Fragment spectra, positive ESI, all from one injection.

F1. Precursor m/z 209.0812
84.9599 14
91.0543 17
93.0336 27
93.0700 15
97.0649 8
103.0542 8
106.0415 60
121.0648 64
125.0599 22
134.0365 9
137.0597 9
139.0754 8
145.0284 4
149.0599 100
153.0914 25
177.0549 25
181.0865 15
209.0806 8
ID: The ion is C11H13O4+. Observed at 2.5 min.
Fragment ions: 91.0543 C7H7+; 93.0336 C6H5O+; 93.0700 C7H9+; 97.0649 C6H9O+; 103.0542 C8H7+; 106.0415 C7H6O+•; 121.0648 C8H9O+ (C3H4O3 lost); 125.0599 C7H9O2+ (C4H4O2 lost); 137.0597 C8H9O2+ (C3H4O2 lost); 139.0754 C8H11O2+ (C3H2O2 lost); 145.0284 C9H5O2+ (C2H8O2 lost); 149.0599 C9H9O2+ (C2H4O2 lost); 153.0914 C9H13O2+ (C2O2 lost); 177.0549 C10H9O3+ (CH4O lost); 181.0865 C10H13O3+ (CO lost); 209.0806 C11H13O4+ (precursor)

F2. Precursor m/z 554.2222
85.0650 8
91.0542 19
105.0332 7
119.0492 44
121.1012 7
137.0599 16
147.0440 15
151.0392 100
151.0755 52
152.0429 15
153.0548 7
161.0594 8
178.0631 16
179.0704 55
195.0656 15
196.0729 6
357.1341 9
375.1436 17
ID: C26H36NO12+; most likely C26H32O12 as [M+NH4]+. No structure assigned. Likely class: Organooxygen compounds. Observed at 2.6 min.
Fragment ions: 85.0650 C5H9O+; 91.0542 C7H7+; 105.0332 C7H5O+; 119.0492 C8H7O+; 121.1012 C9H13+; 137.0599 C8H9O2+; 147.0440 C9H7O2+; 151.0392 C8H7O3+; 151.0755 C9H11O2+; 153.0548 C8H9O3+; 161.0594 C10H9O2+; 178.0631 C10H10O3+•; 179.0704 C10H11O3+; 195.0656 C10H11O4+; 357.1341 C20H21O6+; 375.1436 C20H23O7+

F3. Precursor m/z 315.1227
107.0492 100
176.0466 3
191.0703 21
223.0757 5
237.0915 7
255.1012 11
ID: Best ion formula, uncertain: C18H19O5+. Observed at 2.0 min.
Fragment ions: 107.0492 C7H7O+; 191.0703 C11H11O3+; 223.0757 C15H11O2+ (C3H8O3 lost); 237.0915 C16H13O2+ (C2H6O3 lost); 255.1012 C16H15O3+ (C2H4O2 lost)

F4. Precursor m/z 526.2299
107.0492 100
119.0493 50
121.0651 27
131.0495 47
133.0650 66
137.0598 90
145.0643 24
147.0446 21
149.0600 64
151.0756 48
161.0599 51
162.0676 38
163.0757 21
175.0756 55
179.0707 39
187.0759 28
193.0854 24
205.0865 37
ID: C25H36NO11+; most likely C25H32O11 as [M+NH4]+. No structure assigned. Observed at 2.2 min.
Fragment ions: 107.0492 C7H7O+; 119.0493 C8H7O+; 121.0651 C8H9O+; 131.0495 C9H7O+; 133.0650 C9H9O+; 137.0598 C8H9O2+; 145.0643 C10H9O+; 147.0446 C9H7O2+; 149.0600 C9H9O2+; 151.0756 C9H11O2+; 161.0599 C10H9O2+; 162.0676 C10H10O2+•; 163.0757 C10H11O2+; 175.0756 C11H11O2+; 179.0707 C10H11O3+; 187.0759 C12H11O2+; 193.0854 C11H13O3+; 205.0865 C12H13O3+

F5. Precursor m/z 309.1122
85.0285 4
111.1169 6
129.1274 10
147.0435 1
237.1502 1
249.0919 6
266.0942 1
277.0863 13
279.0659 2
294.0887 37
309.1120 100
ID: Best ion formula, uncertain: C19H17O4+. Observed at 2.1 min.
Fragment ions: 85.0285 C4H5O2+; 249.0919 C17H13O2+ (C2H4O2 lost); 277.0863 C18H13O3+ (CH4O lost); 279.0659 C17H11O4+ (C2H6 lost); 294.0887 C18H14O4+•; 309.1120 C19H17O4+ (precursor)

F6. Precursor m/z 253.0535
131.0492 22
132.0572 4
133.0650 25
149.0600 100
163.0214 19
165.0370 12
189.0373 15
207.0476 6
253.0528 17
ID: Best ion formula, uncertain: C12H13O4S+. Observed at 2.2 min.
Fragment ions: 131.0492 C9H7O+; 133.0650 C9H9O+; 149.0600 C9H9O2+; 163.0214 C9H7OS+ (C3H6O3 lost); 165.0370 C9H9OS+ (C3H4O3 lost); 189.0373 C11H9OS+ (CH2O2 + H2O lost); 207.0476 C11H11O2S+ (CH2O2 lost); 253.0528 C12H13O4S+ (precursor)

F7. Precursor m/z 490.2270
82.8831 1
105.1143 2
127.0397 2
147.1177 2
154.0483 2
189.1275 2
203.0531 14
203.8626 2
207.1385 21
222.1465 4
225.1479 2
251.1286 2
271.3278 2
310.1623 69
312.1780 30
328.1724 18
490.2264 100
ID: C20H37NNaO11+; most likely C20H37NO11 as [M+Na]+. No structure assigned. Likely class: Organooxygen compounds. Observed at 2.6 min.
Fragment ions: 203.0531 C6H12NaO6+; 207.1385 C13H19O2+; 222.1465 C11H21NNaO2+; 310.1623 C14H25NNaO5+; 312.1780 C14H27NNaO5+; 328.1724 C14H27NNaO6+; 490.2264 C20H37NNaO11+ (precursor)

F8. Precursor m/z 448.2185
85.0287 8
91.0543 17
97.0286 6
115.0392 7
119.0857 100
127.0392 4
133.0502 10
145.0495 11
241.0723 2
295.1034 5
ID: C20H34NO10+; most likely C20H30O10 as [M+NH4]+. No structure assigned. Likely class: Organooxygen compounds. Observed at 2.3 min.
Fragment ions: 85.0287 C4H5O2+; 91.0543 C7H7+; 97.0286 C5H5O2+; 115.0392 C5H7O3+; 119.0857 C9H11+; 127.0392 C6H7O3+; 133.0502 C5H9O4+; 145.0495 C6H9O4+; 295.1034 C11H19O9+

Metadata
Species: Cucumis melo
Acquired on: Q Exactive
Treatment: Pseudomonas 1606 and 3610 together
Material: stem 5
Title: bacterized plants
Tags: Bacterized plants
Accession: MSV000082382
